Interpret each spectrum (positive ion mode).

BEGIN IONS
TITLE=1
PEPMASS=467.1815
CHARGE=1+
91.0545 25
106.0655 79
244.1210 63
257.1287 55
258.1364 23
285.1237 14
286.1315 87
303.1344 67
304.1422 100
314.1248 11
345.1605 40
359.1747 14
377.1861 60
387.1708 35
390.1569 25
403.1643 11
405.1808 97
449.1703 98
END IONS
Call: Likely formula C25H26N2O7 ([M+H]+, ion C25H27N2O7+). (p = 0.78). RT = 4.7 min.
Peaks: 91.0545: C7H7+; 106.0655: C7H8N+; 244.1210: C14H16N2O2+•; 257.1287: C15H17N2O2+; 258.1364: C15H18N2O2+•; 285.1237: C16H17N2O3+; 286.1315: C16H18N2O3+•; 303.1344: C16H19N2O4+; 304.1422: C16H20N2O4+•; 314.1248: C14H20NO7+; 345.1605: C22H21N2O2+; 359.1747: C23H23N2O2+; 377.1861: C23H25N2O3+; 387.1708: C24H23N2O3+; 390.1569: C23H22N2O4+•; 403.1643: C24H23N2O4+; 405.1808: C24H25N2O4+; 449.1703: C25H25N2O6+

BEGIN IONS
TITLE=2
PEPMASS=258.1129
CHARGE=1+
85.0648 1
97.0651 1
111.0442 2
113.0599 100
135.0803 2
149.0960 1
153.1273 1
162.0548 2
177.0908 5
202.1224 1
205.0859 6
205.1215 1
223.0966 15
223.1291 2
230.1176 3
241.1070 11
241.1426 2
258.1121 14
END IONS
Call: Formula only (level 4): ion C15H16NO3+; adduct uncertain. RT = 3.9 min.
Peaks: 113.0599: C6H9O2+; 177.0908: C11H13O2+; 205.0859: C12H13O3+; 258.1121: C15H16NO3+ (precursor)

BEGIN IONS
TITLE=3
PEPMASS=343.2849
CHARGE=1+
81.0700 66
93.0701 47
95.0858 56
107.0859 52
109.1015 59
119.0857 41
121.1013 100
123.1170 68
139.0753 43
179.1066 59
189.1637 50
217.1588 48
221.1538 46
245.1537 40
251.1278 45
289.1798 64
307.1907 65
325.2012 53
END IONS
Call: Likely formula C20H38O4 ([M+H]+, ion C20H39O4+). (p = 0.91). RT = 4.4 min.
Peaks: 81.0700: C6H9+; 93.0701: C7H9+; 95.0858: C7H11+; 107.0859: C8H11+; 109.1015: C8H13+; 119.0857: C9H11+; 121.1013: C9H13+; 123.1170: C9H15+; 139.0753: C8H11O2+; 179.1066: C11H15O2+

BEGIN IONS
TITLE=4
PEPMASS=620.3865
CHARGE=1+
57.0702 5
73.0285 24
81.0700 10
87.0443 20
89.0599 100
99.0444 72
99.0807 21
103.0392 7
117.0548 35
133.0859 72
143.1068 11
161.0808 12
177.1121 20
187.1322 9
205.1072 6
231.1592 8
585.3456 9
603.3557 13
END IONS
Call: Likely formula C27H54O14 ([M+NH4]+, ion C27H58NO14+). (p = 0.98). RT = 4.2 min.
Peaks: 57.0702: C4H9+; 73.0285: C3H5O2+; 81.0700: C6H9+; 87.0443: C4H7O2+; 89.0599: C4H9O2+; 99.0444: C5H7O2+; 99.0807: C6H11O+; 103.0392: C4H7O3+; 117.0548: C5H9O3+; 133.0859: C6H13O3+; 143.1068: C8H15O2+; 161.0808: C7H13O4+; 177.1121: C8H17O4+; 187.1322: C10H19O3+; 205.1072: C9H17O5+; 231.1592: C12H23O4+

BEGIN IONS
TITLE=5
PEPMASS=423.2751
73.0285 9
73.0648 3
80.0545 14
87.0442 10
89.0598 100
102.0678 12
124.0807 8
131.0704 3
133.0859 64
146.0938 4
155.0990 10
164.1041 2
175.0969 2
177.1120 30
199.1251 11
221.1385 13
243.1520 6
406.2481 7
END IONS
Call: No annotation. RT = 3.9 min

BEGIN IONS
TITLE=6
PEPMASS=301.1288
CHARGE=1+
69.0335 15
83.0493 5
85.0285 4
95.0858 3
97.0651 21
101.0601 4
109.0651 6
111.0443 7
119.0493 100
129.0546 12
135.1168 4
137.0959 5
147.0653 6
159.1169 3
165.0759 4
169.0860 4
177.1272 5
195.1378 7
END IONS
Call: Ion formula C14H21O7+; adduct and structure open. Likely class: Benzene and substituted derivatives. (p = 1.00). RT = 3.8 min.
Peaks: 69.0335: C4H5O+; 83.0493: C5H7O+; 97.0651: C6H9O+; 109.0651: C7H9O+; 111.0443: C6H7O2+; 119.0493: C8H7O+; 129.0546: C6H9O3+; 137.0959: C9H13O+; 147.0653: C6H11O4+; 169.0860: C9H13O3+; 177.1272: C12H17O+; 195.1378: C12H19O2+

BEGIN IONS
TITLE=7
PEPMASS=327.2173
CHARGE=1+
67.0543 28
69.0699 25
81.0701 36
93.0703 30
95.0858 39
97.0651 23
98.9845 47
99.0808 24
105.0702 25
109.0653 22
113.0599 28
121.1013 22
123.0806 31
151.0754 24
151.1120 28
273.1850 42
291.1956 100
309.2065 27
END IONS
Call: Ion formula C18H31O5+; adduct and structure open. (p = 1.00). RT = 4.9 min.
Peaks: 67.0543: C5H7+; 69.0699: C5H9+; 81.0701: C6H9+; 93.0703: C7H9+; 95.0858: C7H11+; 97.0651: C6H9O+; 99.0808: C6H11O+; 105.0702: C8H9+; 109.0653: C7H9O+; 113.0599: C6H9O2+; 121.1013: C9H13+; 123.0806: C8H11O+; 151.0754: C9H11O2+; 151.1120: C10H15O+; 273.1850: C18H25O2+; 291.1956: C18H27O3+; 309.2065: C18H29O4+

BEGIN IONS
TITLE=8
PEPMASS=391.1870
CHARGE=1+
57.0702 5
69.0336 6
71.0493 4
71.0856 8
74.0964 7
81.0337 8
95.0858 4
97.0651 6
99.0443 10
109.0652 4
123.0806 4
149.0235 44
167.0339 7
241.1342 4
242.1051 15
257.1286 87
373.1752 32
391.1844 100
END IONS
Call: Likely formula C20H26N2O6 ([M+H]+, ion C20H27N2O6+). (p = 0.88). RT = 4.6 min.
Peaks: 57.0702: C4H9+; 69.0336: C4H5O+; 71.0493: C4H7O+; 71.0856: C5H11+; 74.0964: C4H12N+; 81.0337: C5H5O+; 95.0858: C7H11+; 97.0651: C6H9O+; 99.0443: C5H7O2+; 109.0652: C7H9O+; 123.0806: C8H11O+; 149.0235: C8H5O3+; 167.0339: C8H7O4+; 241.1342: C15H17N2O+; 242.1051: C14H14N2O2+•; 257.1286: C15H17N2O2+; 373.1752: C20H25N2O5+; 391.1844: C20H27N2O6+ (precursor)

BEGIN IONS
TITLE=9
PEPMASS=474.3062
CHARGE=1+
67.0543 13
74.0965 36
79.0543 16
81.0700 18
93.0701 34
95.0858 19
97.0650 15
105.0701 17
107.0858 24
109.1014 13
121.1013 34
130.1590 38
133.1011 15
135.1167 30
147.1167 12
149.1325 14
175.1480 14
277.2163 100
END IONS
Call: Ion formula C24H44NO8+; adduct and structure open. (p = 0.96). RT = 5.9 min.
Peaks: 67.0543: C5H7+; 79.0543: C6H7+; 81.0700: C6H9+; 93.0701: C7H9+; 95.0858: C7H11+; 97.0650: C6H9O+; 105.0701: C8H9+; 107.0858: C8H11+; 109.1014: C8H13+; 121.1013: C9H13+; 133.1011: C10H13+; 135.1167: C10H15+; 147.1167: C11H15+; 149.1325: C11H17+; 175.1480: C13H19+; 277.2163: C18H29O2+

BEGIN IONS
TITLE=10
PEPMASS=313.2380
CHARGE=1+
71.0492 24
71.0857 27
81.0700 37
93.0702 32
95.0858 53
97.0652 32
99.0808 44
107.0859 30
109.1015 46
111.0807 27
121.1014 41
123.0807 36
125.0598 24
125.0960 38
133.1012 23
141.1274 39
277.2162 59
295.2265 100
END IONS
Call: Ion formula C18H33O4+; adduct and structure open. (p = 1.00). RT = 5.9 min.
Peaks: 71.0492: C4H7O+; 71.0857: C5H11+; 81.0700: C6H9+; 93.0702: C7H9+; 95.0858: C7H11+; 97.0652: C6H9O+; 99.0808: C6H11O+; 107.0859: C8H11+; 109.1015: C8H13+; 111.0807: C7H11O+; 121.1014: C9H13+; 123.0807: C8H11O+; 125.0598: C7H9O2+; 125.0960: C8H13O+; 133.1012: C10H13+; 141.1274: C9H17O+; 277.2162: C18H29O2+; 295.2265: C18H31O3+

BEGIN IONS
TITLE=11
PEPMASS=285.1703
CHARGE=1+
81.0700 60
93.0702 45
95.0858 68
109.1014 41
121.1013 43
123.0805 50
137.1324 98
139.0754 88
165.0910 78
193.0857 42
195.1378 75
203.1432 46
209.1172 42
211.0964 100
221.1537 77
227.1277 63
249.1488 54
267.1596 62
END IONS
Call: Ion formula C15H25O5+; adduct and structure open. (p = 1.00). RT = 4.7 min.
Peaks: 81.0700: C6H9+; 93.0702: C7H9+; 95.0858: C7H11+; 109.1014: C8H13+; 121.1013: C9H13+; 123.0805: C8H11O+; 137.1324: C10H17+; 139.0754: C8H11O2+; 165.0910: C10H13O2+; 195.1378: C12H19O2+; 203.1432: C14H19O+; 209.1172: C12H17O3+; 211.0964: C11H15O4+; 221.1537: C14H21O2+; 227.1277: C12H19O4+; 249.1488: C15H21O3+; 267.1596: C15H23O4+

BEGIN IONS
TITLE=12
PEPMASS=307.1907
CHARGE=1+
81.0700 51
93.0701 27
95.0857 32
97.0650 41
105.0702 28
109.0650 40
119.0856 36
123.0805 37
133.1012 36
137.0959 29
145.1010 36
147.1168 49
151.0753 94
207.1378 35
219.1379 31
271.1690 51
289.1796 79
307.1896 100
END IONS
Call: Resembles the [M+H-2H2O]+ spectrum of FA 18:2;O3 (m/z 293.2111); the precursor differs by +O -H2. That gives C18H27O4+. Treat the relationship as a lead only. RT = 4.1 min.
Peaks: 81.0700: C6H9+; 93.0701: C7H9+; 95.0857: C7H11+; 97.0650: C6H9O+; 105.0702: C8H9+; 109.0650: C7H9O+; 119.0856: C9H11+; 123.0805: C8H11O+; 133.1012: C10H13+; 137.0959: C9H13O+; 145.1010: C11H13+; 147.1168: C11H15+; 151.0753: C9H11O2+; 271.1690: C18H23O2+; 289.1796: C18H25O3+; 307.1896: C18H27O4+ (precursor)

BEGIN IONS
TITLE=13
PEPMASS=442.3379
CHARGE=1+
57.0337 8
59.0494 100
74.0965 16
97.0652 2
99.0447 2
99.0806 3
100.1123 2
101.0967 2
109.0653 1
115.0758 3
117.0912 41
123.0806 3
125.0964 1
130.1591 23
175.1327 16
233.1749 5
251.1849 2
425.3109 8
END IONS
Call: Ion formula C21H48NO8+; adduct and structure open. Likely class: Organooxygen compounds. (p = 0.97). RT = 5.2 min.
Peaks: 57.0337: C3H5O+; 59.0494: C3H7O+; 117.0912: C6H13O2+; 175.1327: C9H19O3+; 233.1749: C12H25O4+; 425.3109: C21H45O8+

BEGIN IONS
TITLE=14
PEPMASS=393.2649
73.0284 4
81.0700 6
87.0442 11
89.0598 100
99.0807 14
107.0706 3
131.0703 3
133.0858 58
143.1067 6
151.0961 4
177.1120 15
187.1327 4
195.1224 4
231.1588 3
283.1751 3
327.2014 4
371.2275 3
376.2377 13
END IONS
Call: No annotation. RT = 4.3 min

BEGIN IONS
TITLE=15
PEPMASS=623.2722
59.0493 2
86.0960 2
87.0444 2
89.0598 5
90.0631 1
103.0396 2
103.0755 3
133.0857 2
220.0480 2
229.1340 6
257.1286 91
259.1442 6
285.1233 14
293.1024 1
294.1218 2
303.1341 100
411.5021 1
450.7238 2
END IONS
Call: Unknown. RT = 4.0 min

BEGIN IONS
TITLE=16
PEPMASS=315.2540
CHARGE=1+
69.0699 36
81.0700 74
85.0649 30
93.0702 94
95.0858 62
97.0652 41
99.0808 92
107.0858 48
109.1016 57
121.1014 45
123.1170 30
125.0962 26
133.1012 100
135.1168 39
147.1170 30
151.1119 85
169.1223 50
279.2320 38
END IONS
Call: Ion formula C18H35O4+; adduct and structure open. (p = 1.00). RT = 4.8 min.
Peaks: 69.0699: C5H9+; 81.0700: C6H9+; 85.0649: C5H9O+; 93.0702: C7H9+; 95.0858: C7H11+; 97.0652: C6H9O+; 99.0808: C6H11O+; 107.0858: C8H11+; 109.1016: C8H13+; 121.1014: C9H13+; 123.1170: C9H15+; 125.0962: C8H13O+; 133.1012: C10H13+; 135.1168: C10H15+; 147.1170: C11H15+; 151.1119: C10H15O+; 169.1223: C10H17O2+; 279.2320: C18H31O2+

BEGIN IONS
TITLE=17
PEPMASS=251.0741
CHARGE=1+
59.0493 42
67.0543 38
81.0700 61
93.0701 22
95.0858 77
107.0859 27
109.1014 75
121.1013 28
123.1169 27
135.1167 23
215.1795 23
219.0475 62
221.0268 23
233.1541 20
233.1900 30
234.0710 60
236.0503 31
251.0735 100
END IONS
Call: Likely formula C13H14O3S ([M+H]+, ion C13H15O3S+). (p = 0.95). RT = 5.7 min.
Peaks: 59.0493: C3H7O+; 67.0543: C5H7+; 81.0700: C6H9+; 93.0701: C7H9+; 95.0858: C7H11+; 107.0859: C8H11+; 121.1013: C9H13+; 135.1167: C10H15+; 219.0475: C12H11O2S+; 221.0268: C11H9O3S+; 234.0710: C13H14O2S+•; 236.0503: C12H12O3S+•; 251.0735: C13H15O3S+ (precursor)
Chance of each structure for C13H14O3S [M+H]+: Dichocetide B, COc1cc([S+](C)[O-])c(OC)c2ccccc12 (0.34); other (0.66)

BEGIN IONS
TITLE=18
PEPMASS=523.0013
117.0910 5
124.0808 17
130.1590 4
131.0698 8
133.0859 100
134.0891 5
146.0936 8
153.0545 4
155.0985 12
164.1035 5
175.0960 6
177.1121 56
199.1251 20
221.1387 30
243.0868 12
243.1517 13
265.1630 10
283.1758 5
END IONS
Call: No annotation. RT = 4.5 min

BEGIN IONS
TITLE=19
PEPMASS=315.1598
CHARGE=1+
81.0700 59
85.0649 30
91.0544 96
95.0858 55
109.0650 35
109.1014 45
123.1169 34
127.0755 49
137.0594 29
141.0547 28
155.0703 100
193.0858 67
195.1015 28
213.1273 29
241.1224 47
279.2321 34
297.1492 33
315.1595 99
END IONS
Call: Ion formula C19H23O4+; adduct and structure open. (p = 0.99). RT = 5.6 min.
Peaks: 81.0700: C6H9+; 85.0649: C5H9O+; 91.0544: C7H7+; 95.0858: C7H11+; 109.0650: C7H9O+; 109.1014: C8H13+; 123.1169: C9H15+; 127.0755: C7H11O2+; 137.0594: C8H9O2+; 141.0547: C7H9O3+; 155.0703: C8H11O3+; 193.0858: C11H13O3+; 195.1015: C11H15O3+; 213.1273: C15H17O+; 241.1224: C16H17O2+; 297.1492: C19H21O3+; 315.1595: C19H23O4+ (precursor)

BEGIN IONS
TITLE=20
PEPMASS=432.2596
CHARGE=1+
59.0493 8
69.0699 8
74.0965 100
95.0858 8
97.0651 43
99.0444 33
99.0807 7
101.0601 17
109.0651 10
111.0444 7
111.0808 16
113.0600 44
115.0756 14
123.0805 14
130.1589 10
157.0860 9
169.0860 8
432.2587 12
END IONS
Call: Tentative composition C21H38NO8+. (p = 0.89). RT = 5.9 min.
Peaks: 59.0493: C3H7O+; 69.0699: C5H9+; 95.0858: C7H11+; 97.0651: C6H9O+; 99.0444: C5H7O2+; 99.0807: C6H11O+; 101.0601: C5H9O2+; 109.0651: C7H9O+; 111.0444: C6H7O2+; 111.0808: C7H11O+; 113.0600: C6H9O2+; 115.0756: C6H11O2+; 123.0805: C8H11O+; 157.0860: C8H13O3+; 169.0860: C9H13O3+; 432.2587: C21H38NO8+ (precursor)

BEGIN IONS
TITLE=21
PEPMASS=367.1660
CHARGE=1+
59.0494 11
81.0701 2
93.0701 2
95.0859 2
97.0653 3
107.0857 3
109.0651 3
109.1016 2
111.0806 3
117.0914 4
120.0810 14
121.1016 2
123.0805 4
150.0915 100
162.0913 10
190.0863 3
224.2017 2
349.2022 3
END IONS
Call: Ion formula C21H23N2O4+; adduct and structure open. (p = 1.00). RT = 4.8 min.
Peaks: 59.0494: C3H7O+; 120.0810: C8H10N+; 150.0915: C9H12NO+; 162.0913: C10H12NO+

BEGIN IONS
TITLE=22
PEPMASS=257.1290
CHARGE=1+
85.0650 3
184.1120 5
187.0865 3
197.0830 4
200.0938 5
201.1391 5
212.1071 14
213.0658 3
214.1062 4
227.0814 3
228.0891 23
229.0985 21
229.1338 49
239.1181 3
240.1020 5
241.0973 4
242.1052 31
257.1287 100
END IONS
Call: Ion formula C15H17N2O2+; adduct and structure open. (p = 1.00). RT = 4.7 min.
Peaks: 85.0650: C5H9O+; 184.1120: C13H14N+; 187.0865: C11H11N2O+; 200.0938: C12H12N2O+•; 201.1391: C13H17N2+; 212.1071: C14H14NO+; 213.0658: C12H9N2O2+; 227.0814: C13H11N2O2+; 228.0891: C13H12N2O2+•; 229.1338: C14H17N2O+; 239.1181: C15H15N2O+; 240.1020: C15H14NO2+; 241.0973: C14H13N2O2+; 242.1052: C14H14N2O2+•; 257.1287: C15H17N2O2+ (precursor)

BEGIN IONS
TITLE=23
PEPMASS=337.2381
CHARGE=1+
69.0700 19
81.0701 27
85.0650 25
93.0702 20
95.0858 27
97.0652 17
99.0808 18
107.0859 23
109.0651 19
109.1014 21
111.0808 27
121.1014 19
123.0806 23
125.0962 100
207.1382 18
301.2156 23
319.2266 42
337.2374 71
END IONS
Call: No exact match. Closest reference: FA 18:2;O3 ([M+H-2H2O]+ 293.2111), shifted by +44.0262 (+C2H4O). Ion formula C20H33O4+. The link is tentative. RT = 5.2 min.
Peaks: 69.0700: C5H9+; 81.0701: C6H9+; 93.0702: C7H9+; 95.0858: C7H11+; 97.0652: C6H9O+; 99.0808: C6H11O+; 107.0859: C8H11+; 109.0651: C7H9O+; 109.1014: C8H13+; 111.0808: C7H11O+; 121.1014: C9H13+; 123.0806: C8H11O+; 125.0962: C8H13O+; 207.1382: C13H19O2+; 301.2156: C20H29O2+; 319.2266: C20H31O3+; 337.2374: C20H33O4+ (precursor)

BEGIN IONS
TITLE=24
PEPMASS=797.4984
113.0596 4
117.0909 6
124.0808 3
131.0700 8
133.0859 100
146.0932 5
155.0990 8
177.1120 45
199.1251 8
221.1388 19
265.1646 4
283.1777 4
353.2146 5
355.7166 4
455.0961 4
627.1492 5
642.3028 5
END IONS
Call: Unknown. RT = 4.5 min

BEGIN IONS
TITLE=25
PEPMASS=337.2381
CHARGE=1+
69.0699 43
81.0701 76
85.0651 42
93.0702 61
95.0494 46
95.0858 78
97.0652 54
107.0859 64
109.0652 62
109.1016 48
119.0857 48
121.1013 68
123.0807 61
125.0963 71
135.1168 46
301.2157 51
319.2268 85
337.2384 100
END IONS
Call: Likely formula C20H32O4 ([M+H]+, ion C20H33O4+). (p = 0.72). RT = 4.8 min.
Peaks: 69.0699: C5H9+; 81.0701: C6H9+; 85.0651: C5H9O+; 93.0702: C7H9+; 95.0494: C6H7O+; 95.0858: C7H11+; 97.0652: C6H9O+; 107.0859: C8H11+; 109.0652: C7H9O+; 109.1016: C8H13+; 119.0857: C9H11+; 121.1013: C9H13+; 123.0807: C8H11O+; 125.0963: C8H13O+; 135.1168: C10H15+; 301.2157: C20H29O2+; 319.2268: C20H31O3+; 337.2384: C20H33O4+ (precursor)

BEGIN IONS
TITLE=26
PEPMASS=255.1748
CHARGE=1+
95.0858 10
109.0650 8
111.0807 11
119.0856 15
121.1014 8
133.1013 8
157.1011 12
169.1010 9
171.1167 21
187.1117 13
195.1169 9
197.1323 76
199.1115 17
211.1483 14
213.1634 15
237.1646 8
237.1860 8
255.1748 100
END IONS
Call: Ion formula C18H23O+; adduct and structure open. (p = 1.00). RT = 5.4 min.
Peaks: 95.0858: C7H11+; 109.0650: C7H9O+; 111.0807: C7H11O+; 119.0856: C9H11+; 121.1014: C9H13+; 133.1013: C10H13+; 157.1011: C12H13+; 169.1010: C13H13+; 171.1167: C13H15+; 187.1117: C13H15O+; 195.1169: C15H15+; 197.1323: C15H17+; 199.1115: C14H15O+; 211.1483: C16H19+; 213.1634: C16H21+; 237.1646: C18H21+; 255.1748: C18H23O+ (precursor)

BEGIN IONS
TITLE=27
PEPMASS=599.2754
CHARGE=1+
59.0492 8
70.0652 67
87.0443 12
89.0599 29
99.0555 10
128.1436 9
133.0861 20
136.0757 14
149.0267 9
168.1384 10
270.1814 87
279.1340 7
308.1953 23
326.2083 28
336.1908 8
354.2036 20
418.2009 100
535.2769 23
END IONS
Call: Likely formula C27H42N4O9S ([M+H]+, ion C27H43N4O9S+). Likely class: Carboxylic acids and derivatives. (p = 0.97). RT = 4.7 min.
Peaks: 59.0492: C3H7O+; 70.0652: C4H8N+; 87.0443: C4H7O2+; 89.0599: C4H9O2+; 99.0555: C4H7N2O+; 128.1436: C8H18N+; 133.0861: C6H13O3+; 136.0757: C8H10NO+; 149.0267: C5H9O3S+; 168.1384: C10H18NO+; 270.1814: C13H24N3O3+; 279.1340: C14H19N2O4+; 326.2083: C16H28N3O4+; 354.2036: C17H28N3O5+; 535.2769: C26H39N4O8+

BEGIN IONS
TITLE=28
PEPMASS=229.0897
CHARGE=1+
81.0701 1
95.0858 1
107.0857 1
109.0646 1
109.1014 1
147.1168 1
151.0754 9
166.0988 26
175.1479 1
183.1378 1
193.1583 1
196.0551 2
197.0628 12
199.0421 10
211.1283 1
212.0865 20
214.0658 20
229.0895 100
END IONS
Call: Likely formula C11H16O3S ([M+H]+, ion C11H17O3S+). Likely class: Benzene and substituted derivatives. (p = 0.97). RT = 5.4 min.
Peaks: 81.0701: C6H9+; 95.0858: C7H11+; 107.0857: C8H11+; 109.1014: C8H13+; 151.0754: C9H11O2+; 166.0988: C10H14O2+•; 197.0628: C10H13O2S+; 199.0421: C9H11O3S+; 212.0865: C11H16O2S+•; 214.0658: C10H14O3S+•; 229.0895: C11H17O3S+ (precursor)

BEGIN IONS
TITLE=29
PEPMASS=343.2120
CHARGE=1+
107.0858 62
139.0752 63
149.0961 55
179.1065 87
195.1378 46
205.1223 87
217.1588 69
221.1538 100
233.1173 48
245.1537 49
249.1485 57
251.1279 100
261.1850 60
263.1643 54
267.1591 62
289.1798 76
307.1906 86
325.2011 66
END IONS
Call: Likely formula C18H30O6 ([M+H]+, ion C18H31O6+). (p = 0.91). RT = 4.3 min.
Peaks: 107.0858: C8H11+; 139.0752: C8H11O2+; 149.0961: C10H13O+; 179.1065: C11H15O2+; 195.1378: C12H19O2+; 217.1588: C15H21O+; 221.1538: C14H21O2+; 245.1537: C16H21O2+; 249.1485: C15H21O3+; 261.1850: C17H25O2+; 263.1643: C16H23O3+; 267.1591: C15H23O4+; 289.1798: C18H25O3+; 307.1906: C18H27O4+; 325.2011: C18H29O5+

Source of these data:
Species named by the depositors: Cyanobacteria
Acquired on: Q Exactive
Preparation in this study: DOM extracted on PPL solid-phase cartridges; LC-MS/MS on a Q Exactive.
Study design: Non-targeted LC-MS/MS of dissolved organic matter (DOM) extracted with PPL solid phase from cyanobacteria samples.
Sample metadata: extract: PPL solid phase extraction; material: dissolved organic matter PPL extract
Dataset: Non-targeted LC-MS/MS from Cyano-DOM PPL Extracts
